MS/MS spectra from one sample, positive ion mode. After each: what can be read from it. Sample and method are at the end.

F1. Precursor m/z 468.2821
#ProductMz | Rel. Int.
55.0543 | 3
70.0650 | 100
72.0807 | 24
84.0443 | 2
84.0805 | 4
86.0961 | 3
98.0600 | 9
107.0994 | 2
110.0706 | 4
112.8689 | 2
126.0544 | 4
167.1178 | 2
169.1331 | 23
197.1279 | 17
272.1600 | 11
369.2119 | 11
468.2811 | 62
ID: Likely formula C22H37N5O6 ([M+H]+, ion C22H38N5O6+). RT 3.4 min.
Assigned peaks: 468.2811 precursor | 369.2119 C17H29N4O5+ (C5H9NO lost) | 272.1600 C12H22N3O4+ | 197.1279 C10H17N2O2+ | 169.1331 C9H17N2O+ | 126.0544 C6H8NO2+ | 110.0706 C5H8N3+ | 98.0600 C5H8NO+ | 72.0807 C4H10N+ | 70.0650 C4H8N+
Candidates for C22H37N5O6 [M+H]+, with the chance of each: CC(C)C(N)C(=O)N1CCCC1C(=O)N1CCCC1C(=O)NC(C(=O)NCC(=O)O)C(C)C (in silico) 0.20 | other 0.80

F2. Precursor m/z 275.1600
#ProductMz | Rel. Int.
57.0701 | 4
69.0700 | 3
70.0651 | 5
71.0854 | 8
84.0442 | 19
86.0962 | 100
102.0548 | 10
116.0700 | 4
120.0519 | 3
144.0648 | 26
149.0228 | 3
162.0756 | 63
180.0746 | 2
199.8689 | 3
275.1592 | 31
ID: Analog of Leu-Glu (CC(C)CC(N)C(=O)NC(CCC(=O)O)C(=O)O); mass difference +14.0157, +CH2. (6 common, 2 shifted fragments) That gives C12H22N2O5 ([M+H]+). Most simply one more CH2 (methylated form or homolog), position undetermined. The link is tentative. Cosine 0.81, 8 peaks. RT 3.5 min.
Assigned peaks: 275.1592 precursor | 162.0756 C6H12NO4+ | 144.0648 C6H10NO3+ | 116.0700 C5H10NO2+ | 102.0548 C4H8NO2+ | 86.0962 C5H12N+ | 84.0442 C4H6NO+ | 71.0854 C5H11+ | 70.0651 C4H8N+ | 69.0700 C5H9+ | 57.0701 C4H9+

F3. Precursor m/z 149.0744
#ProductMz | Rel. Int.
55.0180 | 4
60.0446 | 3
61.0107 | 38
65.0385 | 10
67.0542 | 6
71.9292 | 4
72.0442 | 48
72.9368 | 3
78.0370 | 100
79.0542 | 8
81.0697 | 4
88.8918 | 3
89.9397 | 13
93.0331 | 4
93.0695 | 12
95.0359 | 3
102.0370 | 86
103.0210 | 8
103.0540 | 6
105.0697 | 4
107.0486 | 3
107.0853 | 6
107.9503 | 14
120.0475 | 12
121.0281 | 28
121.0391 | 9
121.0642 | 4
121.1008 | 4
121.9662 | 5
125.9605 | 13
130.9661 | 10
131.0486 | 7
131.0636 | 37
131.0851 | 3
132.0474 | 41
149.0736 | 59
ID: The ion is C5H13N2OS+. RT 3.5 min.
Assigned peaks: 149.0736 precursor | 132.0474 C5H10NOS+ (NH3 lost) | 131.0636 C5H11N2S+ (H2O lost) | 120.0475 C4H10NOS+ (CH3N lost) | 103.0210 C4H7OS+ (CH6N2 lost) | 102.0370 C4H8NS+ (CH5NO lost) | 78.0370 C2H8NS+ (C3H5NO lost) | 72.0442 C3H6NO+ (C2H7NS lost) | 67.0542 C5H7+ (H6N2OS lost) | 65.0385 C5H5+ (H8N2OS lost) | 61.0107 C2H5S+ (C3H8N2O lost)

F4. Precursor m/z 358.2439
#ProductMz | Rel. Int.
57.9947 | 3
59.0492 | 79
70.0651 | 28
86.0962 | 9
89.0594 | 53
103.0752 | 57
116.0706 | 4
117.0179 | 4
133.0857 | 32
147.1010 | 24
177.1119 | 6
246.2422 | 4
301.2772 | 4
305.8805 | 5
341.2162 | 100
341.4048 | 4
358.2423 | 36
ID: The ion is C15H36NO8+. Likely class: Organooxygen compounds. RT 4.1 min.
Assigned peaks: 358.2423 precursor | 341.2162 C15H33O8+ (NH3 lost) | 177.1119 C8H17O4+ | 147.1010 C7H15O3+ | 133.0857 C6H13O3+ | 103.0752 C5H11O2+ | 89.0594 C4H9O2+ | 59.0492 C3H7O+

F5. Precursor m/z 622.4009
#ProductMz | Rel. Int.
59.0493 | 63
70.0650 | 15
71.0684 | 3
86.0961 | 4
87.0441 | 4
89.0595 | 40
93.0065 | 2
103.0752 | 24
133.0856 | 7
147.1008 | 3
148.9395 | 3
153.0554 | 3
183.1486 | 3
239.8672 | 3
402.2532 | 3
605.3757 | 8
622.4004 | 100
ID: The ion is C27H60NO14+. Likely class: Organooxygen compounds. RT 4.7 min.
Assigned peaks: 622.4004 precursor | 147.1008 C7H15O3+ | 133.0856 C6H13O3+ | 103.0752 C5H11O2+ | 89.0595 C4H9O2+ | 87.0441 C4H7O2+ | 59.0493 C3H7O+

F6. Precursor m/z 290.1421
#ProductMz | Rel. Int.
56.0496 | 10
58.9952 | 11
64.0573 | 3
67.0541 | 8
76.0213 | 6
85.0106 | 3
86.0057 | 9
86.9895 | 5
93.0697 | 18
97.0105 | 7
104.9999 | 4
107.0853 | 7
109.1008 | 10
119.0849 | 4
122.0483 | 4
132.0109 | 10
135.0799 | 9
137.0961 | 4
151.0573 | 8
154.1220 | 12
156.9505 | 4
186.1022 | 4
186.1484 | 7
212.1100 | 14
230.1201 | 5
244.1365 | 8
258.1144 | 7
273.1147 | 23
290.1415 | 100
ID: Likely formula C13H23NO4S ([M+H]+, ion C13H24NO4S+). Likely class: Carboxylic acids and derivatives. RT 4.7 min.
Assigned peaks: 290.1415 precursor | 273.1147 C13H21O4S+ (NH3 lost) | 258.1144 C12H20NO3S+ (CH4O lost) | 244.1365 C12H22NO2S+ (CH2O2 lost) | 230.1201 C11H20NO2S+ (C2H4O2 lost) | 212.1100 C11H18NOS+ (C2H6O3 lost) | 186.1484 C10H20NO2+ | 154.1220 C9H16NO+ | 151.0573 C9H11S+ | 137.0961 C9H13O+ | 135.0799 C9H11O+ | 132.0109 C4H6NO2S+ | 119.0849 C9H11+ | 109.1008 C8H13+ | 107.0853 C8H11+ | 104.9999 C3H5O2S+ | 97.0105 C5H5S+ | 93.0697 C7H9+ | 86.9895 C3H3OS+ | 86.0057 C3H4NS+ | 85.0106 C4H5S+ | 76.0213 C2H6NS+ | 67.0541 C5H7+ | 58.9952 C2H3S+ | 56.0496 C3H6N+
Candidates for C13H23NO4S [M+H]+, with the chance of each: COC(=O)CCCCCCCC1NC(C(=O)O)CS1 (in silico) 0.19 | other 0.81

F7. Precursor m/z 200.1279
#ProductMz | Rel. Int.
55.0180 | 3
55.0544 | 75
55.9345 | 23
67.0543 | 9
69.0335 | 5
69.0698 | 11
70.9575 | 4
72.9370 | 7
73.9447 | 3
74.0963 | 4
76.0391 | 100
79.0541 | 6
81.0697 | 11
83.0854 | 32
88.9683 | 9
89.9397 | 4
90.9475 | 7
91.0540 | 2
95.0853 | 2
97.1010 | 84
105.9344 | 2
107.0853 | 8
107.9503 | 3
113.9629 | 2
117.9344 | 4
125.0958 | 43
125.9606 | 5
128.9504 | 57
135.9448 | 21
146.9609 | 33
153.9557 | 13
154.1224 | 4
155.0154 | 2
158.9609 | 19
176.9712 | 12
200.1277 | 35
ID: The ion is C10H18NO3+. Likely class: Carboxylic acids and derivatives. RT 4.9 min.
Assigned peaks: 200.1277 precursor | 125.0958 C8H13O+ (C2H5NO2 lost) | 107.0853 C8H11+ (C2H7NO3 lost) | 97.1010 C7H13+ | 83.0854 C6H11+ | 81.0697 C6H9+ | 79.0541 C6H7+ | 76.0391 C2H6NO2+ | 69.0698 C5H9+ | 69.0335 C4H5O+ | 67.0543 C5H7+ | 55.0544 C4H7+

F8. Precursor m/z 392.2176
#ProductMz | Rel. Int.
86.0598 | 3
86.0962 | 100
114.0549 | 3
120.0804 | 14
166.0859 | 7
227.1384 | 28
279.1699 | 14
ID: Likely formula C20H29N3O5 ([M+H]+, ion C20H30N3O5+). Likely class: Polypeptides. RT 4.9 min.
Assigned peaks: 279.1699 C15H23N2O3+ | 227.1384 C11H19N2O3+ | 166.0859 C9H12NO2+ | 120.0804 C8H10N+ | 86.0962 C5H12N+
Candidates for C20H29N3O5 [M+H]+, with the chance of each: CC(=O)NC(C)C(=O)NC(CC(C)C)C(=O)NC(Cc1ccccc1)C(=O)O (in silico) 0.16 | other 0.84

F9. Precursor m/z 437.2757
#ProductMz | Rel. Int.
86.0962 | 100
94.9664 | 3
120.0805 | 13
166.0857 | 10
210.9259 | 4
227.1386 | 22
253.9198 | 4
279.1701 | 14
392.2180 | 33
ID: Likely formula C22H33N3O5 ([M+NH4]+, ion C22H37N4O5+). Likely class: Polypeptides. RT 4.9 min.
Assigned peaks: 392.2180 C20H30N3O5+ (C2H7N lost) | 279.1701 C15H23N2O3+ | 227.1386 C11H19N2O3+ | 166.0857 C9H12NO2+ | 120.0805 C8H10N+ | 86.0962 C5H12N+
Candidates for C22H33N3O5 [M+NH4]+, with the chance of each: CCCCC(NC=O)C(=O)NC(CC(C)C)C(=O)NC(Cc1ccccc1)C(=O)O 0.30 | CC(=O)NC(C(=O)NC(CC(C)C)C(=O)NC(Cc1ccccc1)C(=O)O)C(C)C (in silico) 0.06 | other 0.64

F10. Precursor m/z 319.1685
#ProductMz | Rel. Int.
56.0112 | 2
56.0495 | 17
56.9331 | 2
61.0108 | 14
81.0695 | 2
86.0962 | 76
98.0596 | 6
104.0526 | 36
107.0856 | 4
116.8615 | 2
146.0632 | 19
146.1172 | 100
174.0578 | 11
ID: Likely formula C14H26N2O4S ([M+H]+, ion C14H27N2O4S+). Likely class: Carboxylic acids and derivatives. RT 5.2 min.
Assigned peaks: 174.0578 C7H12NO2S+ | 146.1172 C7H16NO2+ | 146.0632 C6H12NOS+ | 104.0526 C4H10NS+ | 98.0596 C5H8NO+ | 86.0962 C5H12N+ | 61.0108 C2H5S+ | 56.0495 C3H6N+
Candidates for C14H26N2O4S [M+H]+, with the chance of each: COC(=O)C(CC(C)C)NC(=O)C(CCSC)NC(C)=O (in silico) 0.20 | other 0.80

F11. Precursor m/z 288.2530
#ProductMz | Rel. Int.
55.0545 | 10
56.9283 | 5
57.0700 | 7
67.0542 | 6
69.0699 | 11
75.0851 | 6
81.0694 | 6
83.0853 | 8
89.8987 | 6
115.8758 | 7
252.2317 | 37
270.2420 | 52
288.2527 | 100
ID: Likely formula C16H33NO3 ([M+H]+, ion C16H34NO3+). RT 5.2 min.
Assigned peaks: 288.2527 precursor | 270.2420 C16H32NO2+ (H2O lost) | 252.2317 C16H30NO+ (2 H2O lost) | 83.0853 C6H11+ | 81.0694 C6H9+ | 69.0699 C5H9+ | 67.0542 C5H7+ | 57.0700 C4H9+ | 55.0545 C4H7+

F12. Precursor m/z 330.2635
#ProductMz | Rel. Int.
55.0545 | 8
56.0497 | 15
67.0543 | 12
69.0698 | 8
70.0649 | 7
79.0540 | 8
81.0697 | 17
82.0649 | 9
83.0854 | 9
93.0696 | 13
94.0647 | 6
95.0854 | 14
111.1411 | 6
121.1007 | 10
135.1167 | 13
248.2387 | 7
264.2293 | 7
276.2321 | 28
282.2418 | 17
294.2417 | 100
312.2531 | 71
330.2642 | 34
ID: Level 3: related to SPB 17:1;O2, with +CO2 (+43.9898 Da). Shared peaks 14, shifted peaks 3. That gives C18H35NO4 ([M+H]+). Treat the relationship as a lead only. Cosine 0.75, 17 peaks. RT 5.4 min.
Assigned peaks: 330.2642 precursor | 312.2531 C18H34NO3+ (H2O lost) | 294.2417 C18H32NO2+ (2 H2O lost) | 282.2418 C17H32NO2+ (CH4O2 lost) | 135.1167 C10H15+ | 121.1007 C9H13+ | 95.0854 C7H11+ | 93.0696 C7H9+ | 83.0854 C6H11+ | 82.0649 C5H8N+ | 81.0697 C6H9+ | 79.0540 C6H7+ | 70.0649 C4H8N+ | 69.0698 C5H9+ | 67.0543 C5H7+ | 56.0497 C3H6N+ | 55.0545 C4H7+

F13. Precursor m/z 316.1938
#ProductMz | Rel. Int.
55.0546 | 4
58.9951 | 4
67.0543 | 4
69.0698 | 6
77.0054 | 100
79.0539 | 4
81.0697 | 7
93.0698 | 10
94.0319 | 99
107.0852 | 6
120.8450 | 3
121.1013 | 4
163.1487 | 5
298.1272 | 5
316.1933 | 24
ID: The ion is C16H30NO3S+. RT 5.4 min.
Assigned peaks: 316.1933 precursor | 163.1487 C12H19+ | 121.1013 C9H13+ | 107.0852 C8H11+ | 94.0319 C2H8NOS+ | 93.0698 C7H9+ | 81.0697 C6H9+ | 79.0539 C6H7+ | 77.0054 C2H5OS+ | 69.0698 C5H9+ | 58.9951 C2H3S+

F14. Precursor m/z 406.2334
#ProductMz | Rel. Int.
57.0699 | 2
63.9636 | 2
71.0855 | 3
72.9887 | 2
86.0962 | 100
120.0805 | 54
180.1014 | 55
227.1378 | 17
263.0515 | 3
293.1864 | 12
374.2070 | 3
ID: Likely formula C21H31N3O5 ([M+H]+, ion C21H32N3O5+). Likely class: Polypeptides. RT 5.4 min.
Assigned peaks: 227.1378 C11H19N2O3+ | 180.1014 C10H14NO2+ | 120.0805 C8H10N+ | 86.0962 C5H12N+
Candidates for C21H31N3O5 [M+H]+, with the chance of each: COC(=O)C(Cc1ccccc1)NC(=O)C(CC(C)C)NC(=O)C(C)NC(C)=O (in silico) 0.23 | other 0.77

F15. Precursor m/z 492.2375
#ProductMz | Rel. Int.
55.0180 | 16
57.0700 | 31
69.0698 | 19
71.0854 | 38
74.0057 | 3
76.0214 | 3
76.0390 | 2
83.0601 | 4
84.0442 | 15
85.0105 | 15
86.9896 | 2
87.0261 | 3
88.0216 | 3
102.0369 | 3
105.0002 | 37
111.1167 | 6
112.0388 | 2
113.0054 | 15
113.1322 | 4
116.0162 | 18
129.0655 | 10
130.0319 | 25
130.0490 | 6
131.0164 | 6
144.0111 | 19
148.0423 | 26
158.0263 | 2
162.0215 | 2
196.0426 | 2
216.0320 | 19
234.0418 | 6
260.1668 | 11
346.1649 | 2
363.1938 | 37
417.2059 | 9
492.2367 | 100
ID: Likely formula C21H37N3O8S ([M+H]+, ion C21H38N3O8S+). Likely class: Carboxylic acids and derivatives. RT 5.5 min.
Assigned peaks: 492.2367 precursor | 417.2059 C19H33N2O6S+ (C2H5NO2 lost) | 363.1938 C16H31N2O5S+ | 346.1649 C19H24NO5+ | 260.1668 C13H26NO2S+ | 216.0320 C8H10NO4S+ | 196.0426 C9H10NO2S+ | 162.0215 C5H8NO3S+ | 158.0263 C6H8NO2S+ | 148.0423 C5H10NO2S+ | 144.0111 C5H6NO2S+ | 131.0164 C5H7O2S+ | 130.0490 C5H8NO3+ | 130.0319 C5H8NOS+ | 129.0655 C5H9N2O2+ | 116.0162 C4H6NOS+ | 113.1322 C8H17+ | 113.0054 C5H5OS+ | 112.0388 C5H6NO2+ | 111.1167 C8H15+ | 105.0002 C3H5O2S+ | 102.0369 C4H8NS+ | 88.0216 C3H6NS+ | 87.0261 C4H7S+ | 86.9896 C3H3OS+ | 85.0105 C4H5S+ | 84.0442 C4H6NO+ | 83.0601 C4H7N2+ | 76.0390 C2H6NO2+ | 76.0214 C2H6NS+ | 74.0057 C2H4NS+ | 71.0854 C5H11+ | 69.0698 C5H9+ | 57.0700 C4H9+ | 55.0180 C3H3O+
Candidates for C21H37N3O8S [M+H]+, with the chance of each: CCCCC(CC)COC(=O)CCSCC(NC(=O)CCC(N)C(=O)O)C(=O)NCC(=O)O (in silico) 0.13 | CCCCCCCCOC(=O)CCSCC(NC(=O)CCC(N)C(=O)O)C(=O)NCC(=O)O (in silico) 0.04 | other 0.83

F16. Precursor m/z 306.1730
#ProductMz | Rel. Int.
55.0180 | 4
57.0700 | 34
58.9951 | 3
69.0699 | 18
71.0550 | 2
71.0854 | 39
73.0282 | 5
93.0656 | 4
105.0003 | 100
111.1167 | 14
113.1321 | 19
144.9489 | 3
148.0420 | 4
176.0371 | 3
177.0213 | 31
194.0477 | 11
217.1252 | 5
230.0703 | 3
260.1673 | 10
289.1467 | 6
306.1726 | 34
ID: Likely formula C14H27NO4S ([M+H]+, ion C14H28NO4S+). Likely class: Carboxylic acids and derivatives. RT 5.6 min.
Assigned peaks: 306.1726 precursor | 289.1467 C14H25O4S+ (NH3 lost) | 260.1673 C13H26NO2S+ (CH2O2 lost) | 217.1252 C11H21O2S+ (C3H7NO2 lost) | 194.0477 C6H12NO4S+ | 177.0213 C6H9O4S+ | 148.0420 C5H10NO2S+ | 113.1321 C8H17+ | 111.1167 C8H15+ | 105.0003 C3H5O2S+ | 73.0282 C3H5O2+ | 71.0854 C5H11+ | 69.0699 C5H9+ | 57.0700 C4H9+
Candidates for C14H27NO4S [M+H]+, with the chance of each: CCCCC(CC)COC(=O)CCSCC(N)C(=O)O (in silico) 0.18 | CC(C)CCCCCOC(=O)CCSCC(N)C(=O)O (in silico) 0.03 | CCCCCCCCOC(=O)CCSCC(N)C(=O)O (in silico) 0.03 | other 0.76

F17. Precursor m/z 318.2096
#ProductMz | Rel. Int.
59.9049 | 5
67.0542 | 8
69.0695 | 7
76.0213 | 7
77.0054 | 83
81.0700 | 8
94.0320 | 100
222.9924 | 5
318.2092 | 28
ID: The ion is C16H32NO3S+. RT 5.7 min.
Assigned peaks: 318.2092 precursor | 94.0320 C2H8NOS+ | 81.0700 C6H9+ | 77.0054 C2H5OS+ | 76.0213 C2H6NS+ | 69.0695 C5H9+ | 67.0542 C5H7+

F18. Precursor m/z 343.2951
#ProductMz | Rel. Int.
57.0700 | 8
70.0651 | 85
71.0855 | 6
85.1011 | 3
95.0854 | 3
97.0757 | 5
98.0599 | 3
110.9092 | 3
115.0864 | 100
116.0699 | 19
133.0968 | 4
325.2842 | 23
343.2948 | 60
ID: Tentative: Ornithine-C14:0 (C19H38N2O3, [M+H]+), CCCCCCCCCCCCCC(=O)NC(CCCN)C(=O)O, or a close isomer. Chain isomers are possible. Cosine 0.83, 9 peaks. RT 6.4 min.
Assigned peaks: 343.2948 precursor | 133.0968 C5H13N2O2+ | 116.0699 C5H10NO2+ | 115.0864 C5H11N2O+ | 98.0599 C5H8NO+ | 97.0757 C5H9N2+ | 95.0854 C7H11+ | 85.1011 C6H13+ | 71.0855 C5H11+ | 70.0651 C4H8N+ | 57.0700 C4H9+

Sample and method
Organism: Mus musculus
Instrument: Q Exactive
Study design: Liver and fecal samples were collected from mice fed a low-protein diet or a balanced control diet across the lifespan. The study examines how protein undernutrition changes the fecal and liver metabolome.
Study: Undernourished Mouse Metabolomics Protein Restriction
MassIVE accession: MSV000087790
